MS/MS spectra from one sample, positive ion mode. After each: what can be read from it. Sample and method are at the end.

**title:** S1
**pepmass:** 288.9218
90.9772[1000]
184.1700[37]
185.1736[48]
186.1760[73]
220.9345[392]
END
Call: No annotation. Retention time: 5.7 min.

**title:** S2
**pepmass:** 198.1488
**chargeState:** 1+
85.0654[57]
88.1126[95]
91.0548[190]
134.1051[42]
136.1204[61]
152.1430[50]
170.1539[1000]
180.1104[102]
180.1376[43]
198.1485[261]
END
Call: The ion is C11H20NO2+. Estimated probability 1.00. Retention time: 5.0 min.

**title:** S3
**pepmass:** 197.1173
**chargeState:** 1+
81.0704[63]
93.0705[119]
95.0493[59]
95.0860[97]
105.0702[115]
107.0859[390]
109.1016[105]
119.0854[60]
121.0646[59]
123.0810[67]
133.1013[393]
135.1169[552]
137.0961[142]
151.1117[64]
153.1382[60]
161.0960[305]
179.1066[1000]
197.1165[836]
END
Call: Loliolide, C11H16O3, [M+H]+, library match (level 2). SMILES CC1(C)CC(O)CC2(C)OC(=O)C=C12. (Benzofurans). Retention time: 5.1 min.

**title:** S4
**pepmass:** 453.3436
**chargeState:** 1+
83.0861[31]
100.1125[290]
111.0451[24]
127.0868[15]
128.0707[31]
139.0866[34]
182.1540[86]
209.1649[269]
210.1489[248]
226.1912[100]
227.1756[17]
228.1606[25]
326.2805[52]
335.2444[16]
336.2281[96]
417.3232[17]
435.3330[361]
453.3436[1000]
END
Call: The ion is C24H45N4O4+. Class: Lactams. Estimated probability 1.00. Retention time: 5.1 min.

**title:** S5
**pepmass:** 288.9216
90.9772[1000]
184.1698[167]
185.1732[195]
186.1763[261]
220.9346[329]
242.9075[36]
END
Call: No confident match or formula. Retention time: 5.5 min.

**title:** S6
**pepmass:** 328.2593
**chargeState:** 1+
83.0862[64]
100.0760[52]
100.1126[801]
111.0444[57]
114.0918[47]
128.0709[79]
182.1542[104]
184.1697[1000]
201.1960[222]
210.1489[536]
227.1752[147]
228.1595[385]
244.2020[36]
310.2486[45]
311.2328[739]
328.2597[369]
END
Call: C17H34N3O3+; most likely C17H33N3O3 as [M+H]+. No structure assigned. Estimated probability 0.76. Retention time: 5.1 min.
Structure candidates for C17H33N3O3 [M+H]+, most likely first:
  CCCCC(=O)NCCCCCCNC(=O)CCCCC(N)=O (in silico) (0.11)
  none of these (0.89)

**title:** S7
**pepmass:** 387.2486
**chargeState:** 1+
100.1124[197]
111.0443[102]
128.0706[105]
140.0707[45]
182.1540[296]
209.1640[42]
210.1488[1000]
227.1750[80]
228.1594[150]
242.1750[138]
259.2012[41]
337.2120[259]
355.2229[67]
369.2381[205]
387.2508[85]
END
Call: C19H35N2O6+; most likely C19H34N2O6 as [M+H]+. No structure assigned. Estimated probability 1.00. Retention time: 5.5 min.

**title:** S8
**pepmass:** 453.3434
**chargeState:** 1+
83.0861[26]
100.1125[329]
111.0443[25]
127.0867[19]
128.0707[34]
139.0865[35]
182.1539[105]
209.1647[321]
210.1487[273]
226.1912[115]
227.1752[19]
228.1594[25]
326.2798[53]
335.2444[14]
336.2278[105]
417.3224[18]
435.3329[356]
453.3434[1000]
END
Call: The ion is C24H45N4O4+. Class: Lactams. Estimated probability 1.00. Retention time: 4.6 min.

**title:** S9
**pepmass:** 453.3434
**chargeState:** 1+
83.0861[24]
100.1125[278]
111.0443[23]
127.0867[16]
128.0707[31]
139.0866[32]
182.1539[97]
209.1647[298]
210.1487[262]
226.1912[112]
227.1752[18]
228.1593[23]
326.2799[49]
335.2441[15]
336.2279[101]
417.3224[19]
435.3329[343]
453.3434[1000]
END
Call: The ion is C24H45N4O4+. Class: Lactams. Estimated probability 1.00. Retention time: 4.9 min.

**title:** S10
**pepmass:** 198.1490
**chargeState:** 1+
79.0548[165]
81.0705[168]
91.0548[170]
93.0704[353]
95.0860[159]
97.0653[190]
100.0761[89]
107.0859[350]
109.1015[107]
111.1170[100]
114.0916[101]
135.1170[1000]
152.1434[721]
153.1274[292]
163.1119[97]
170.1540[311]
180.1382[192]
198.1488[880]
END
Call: The ion is C11H20NO2+. Estimated probability 1.00. Retention time: 5.7 min.

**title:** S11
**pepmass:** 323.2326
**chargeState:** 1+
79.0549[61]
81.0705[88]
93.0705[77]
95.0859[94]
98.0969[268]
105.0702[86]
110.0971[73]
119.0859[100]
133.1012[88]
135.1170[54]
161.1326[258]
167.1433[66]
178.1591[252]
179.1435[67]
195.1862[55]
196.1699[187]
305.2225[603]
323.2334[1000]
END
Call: The ion is C18H31N2O3+. Estimated probability 0.99. Retention time: 5.5 min.

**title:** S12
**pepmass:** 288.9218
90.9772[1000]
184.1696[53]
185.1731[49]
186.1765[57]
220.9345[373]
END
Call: Not annotated. Retention time: 5.6 min.

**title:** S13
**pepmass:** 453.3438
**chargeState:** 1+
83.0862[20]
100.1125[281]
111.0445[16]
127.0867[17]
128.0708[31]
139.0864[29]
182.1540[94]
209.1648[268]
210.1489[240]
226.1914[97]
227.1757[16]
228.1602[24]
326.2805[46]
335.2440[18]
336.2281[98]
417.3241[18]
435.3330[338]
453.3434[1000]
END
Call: The ion is C24H45N4O4+. Class: Lactams. Estimated probability 1.00. Retention time: 5.2 min.

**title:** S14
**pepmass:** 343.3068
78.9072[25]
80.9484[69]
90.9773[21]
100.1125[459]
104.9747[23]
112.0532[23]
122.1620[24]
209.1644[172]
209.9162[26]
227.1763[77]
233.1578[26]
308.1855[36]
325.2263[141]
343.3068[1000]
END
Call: Not annotated. Retention time: 4.7 min.

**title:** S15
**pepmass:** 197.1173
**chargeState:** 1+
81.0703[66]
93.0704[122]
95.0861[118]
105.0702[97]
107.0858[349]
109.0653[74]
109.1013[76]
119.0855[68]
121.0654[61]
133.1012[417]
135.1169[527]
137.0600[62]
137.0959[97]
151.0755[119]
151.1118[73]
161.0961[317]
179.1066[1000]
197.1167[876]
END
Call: [M+H]+, C11H16O3, CC1(C)CC(O)CC2(C)OC(=O)C=C12, Loliolide [level 2]. Compound class: Organoheterocyclic compounds / Benzofurans. Retention time: 5.0 min.

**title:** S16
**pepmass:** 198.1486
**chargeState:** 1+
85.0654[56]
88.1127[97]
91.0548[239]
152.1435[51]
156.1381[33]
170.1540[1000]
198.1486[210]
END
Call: The ion is C11H20NO2+. Estimated probability 1.00. Retention time: 4.8 min.

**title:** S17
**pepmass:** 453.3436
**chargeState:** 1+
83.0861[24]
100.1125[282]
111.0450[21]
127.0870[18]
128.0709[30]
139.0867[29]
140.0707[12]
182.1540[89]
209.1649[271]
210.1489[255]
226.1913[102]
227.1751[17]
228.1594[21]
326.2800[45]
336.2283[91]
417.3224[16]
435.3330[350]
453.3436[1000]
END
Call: The ion is C24H45N4O4+. Class: Lactams. Estimated probability 1.00. Retention time: 5.0 min.

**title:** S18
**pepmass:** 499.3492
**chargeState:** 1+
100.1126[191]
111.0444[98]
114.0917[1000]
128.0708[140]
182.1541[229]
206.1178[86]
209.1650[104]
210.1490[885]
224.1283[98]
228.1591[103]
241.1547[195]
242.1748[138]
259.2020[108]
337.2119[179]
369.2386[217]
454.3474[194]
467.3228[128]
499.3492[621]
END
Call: C25H47N4O6+; most likely C25H46N4O6 as [M+H]+. No structure assigned. Class: Fatty Acyls. Estimated probability 1.00. Retention time: 5.1 min.

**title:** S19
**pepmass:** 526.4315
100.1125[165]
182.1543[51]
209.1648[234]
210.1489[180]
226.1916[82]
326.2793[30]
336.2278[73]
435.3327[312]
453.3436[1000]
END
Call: No confident match or formula. Retention time: 4.6 min.

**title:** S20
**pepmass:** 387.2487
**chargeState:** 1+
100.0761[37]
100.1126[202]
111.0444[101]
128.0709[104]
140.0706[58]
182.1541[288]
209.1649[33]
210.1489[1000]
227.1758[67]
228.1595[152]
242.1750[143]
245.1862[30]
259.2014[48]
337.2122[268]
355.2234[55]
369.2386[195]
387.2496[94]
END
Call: The ion is C19H35N2O6+. Estimated probability 1.00. Retention time: 5.4 min.

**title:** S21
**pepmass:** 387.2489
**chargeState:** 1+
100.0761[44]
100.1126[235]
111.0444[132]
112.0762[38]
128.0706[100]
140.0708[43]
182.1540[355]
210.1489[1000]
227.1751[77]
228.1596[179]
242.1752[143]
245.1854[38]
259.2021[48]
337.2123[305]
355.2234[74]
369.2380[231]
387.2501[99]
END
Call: C19H35N2O6+; most likely C19H34N2O6 as [M+H]+. No structure assigned. Estimated probability 1.00. Retention time: 5.6 min.

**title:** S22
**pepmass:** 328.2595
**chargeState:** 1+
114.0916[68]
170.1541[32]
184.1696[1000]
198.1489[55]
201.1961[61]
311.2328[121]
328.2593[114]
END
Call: C17H34N3O3+; most likely C17H33N3O3 as [M+H]+. No structure assigned. Estimated probability 0.83. Retention time: 5.4 min.
Structure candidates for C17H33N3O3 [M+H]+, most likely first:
  CCOCCCN1CCC(NC(=O)C2CCC(CN)O2)C(C)C1 (0.26)
  none of these (0.74)

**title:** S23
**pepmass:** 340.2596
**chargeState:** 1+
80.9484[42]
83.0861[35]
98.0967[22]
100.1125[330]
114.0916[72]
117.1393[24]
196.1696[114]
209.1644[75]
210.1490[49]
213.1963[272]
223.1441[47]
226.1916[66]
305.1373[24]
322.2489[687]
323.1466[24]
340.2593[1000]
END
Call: C18H34N3O3+; most likely C18H33N3O3 as [M+H]+. No structure assigned. Estimated probability 0.91. Retention time: 4.6 min.
Structure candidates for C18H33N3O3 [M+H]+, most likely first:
  O=C1CCCCCNC(=O)CCCCC(=O)NCCCCCCN1 (in silico) (0.17)
  O=C1CCCCCNC(=O)CCCCCNC(=O)CCCCCN1 (0.12)
  none of these (0.71)

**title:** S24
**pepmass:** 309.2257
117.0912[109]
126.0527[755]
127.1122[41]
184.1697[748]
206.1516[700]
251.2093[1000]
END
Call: Unassigned. Retention time: 5.4 min.

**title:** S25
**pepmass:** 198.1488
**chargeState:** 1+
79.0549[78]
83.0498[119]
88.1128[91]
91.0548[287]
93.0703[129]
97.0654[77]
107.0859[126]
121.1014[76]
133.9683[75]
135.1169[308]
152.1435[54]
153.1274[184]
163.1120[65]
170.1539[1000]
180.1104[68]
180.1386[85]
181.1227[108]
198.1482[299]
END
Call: The ion is C11H20NO2+. Estimated probability 1.00. Retention time: 5.6 min.

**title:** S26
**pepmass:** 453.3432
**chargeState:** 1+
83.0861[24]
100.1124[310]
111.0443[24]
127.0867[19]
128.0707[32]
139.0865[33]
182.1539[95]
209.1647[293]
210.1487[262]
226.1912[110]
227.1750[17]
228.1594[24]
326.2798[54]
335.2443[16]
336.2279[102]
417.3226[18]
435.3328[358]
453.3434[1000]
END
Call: The ion is C24H45N4O4+. Class: Lactams. Estimated probability 1.00. Retention time: 4.7 min.

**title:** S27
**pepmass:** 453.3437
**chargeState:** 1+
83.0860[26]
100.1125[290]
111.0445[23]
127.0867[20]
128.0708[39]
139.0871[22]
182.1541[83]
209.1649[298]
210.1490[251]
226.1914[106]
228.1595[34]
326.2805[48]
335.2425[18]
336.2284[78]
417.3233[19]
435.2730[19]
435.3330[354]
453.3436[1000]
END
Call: The ion is C24H45N4O4+. Class: Lactams. Estimated probability 1.00. Retention time: 5.4 min.

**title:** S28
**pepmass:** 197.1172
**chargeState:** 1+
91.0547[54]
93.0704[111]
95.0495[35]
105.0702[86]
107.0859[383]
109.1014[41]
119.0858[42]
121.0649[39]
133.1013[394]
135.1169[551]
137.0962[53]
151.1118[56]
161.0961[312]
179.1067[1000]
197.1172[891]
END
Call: Loliolide, C11H16O3, [M+H]+, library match (level 2). SMILES CC1(C)CC(O)CC2(C)OC(=O)C=C12. Compound class: Organoheterocyclic compounds > Benzofurans. Retention time: 4.8 min.

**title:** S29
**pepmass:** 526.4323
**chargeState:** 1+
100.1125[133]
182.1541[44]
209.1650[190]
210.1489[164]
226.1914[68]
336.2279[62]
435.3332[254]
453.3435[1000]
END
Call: Unassigned. Retention time: 4.8 min.

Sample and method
Source given for the study: environmental samples
Instrument: Q Exactive
Preparation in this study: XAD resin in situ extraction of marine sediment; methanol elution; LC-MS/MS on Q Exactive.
Run details: extract: XAD resin in situ extraction; material: marine sediment
Data set: LC-MS/MS of XAD in situ extraction of marine sediment
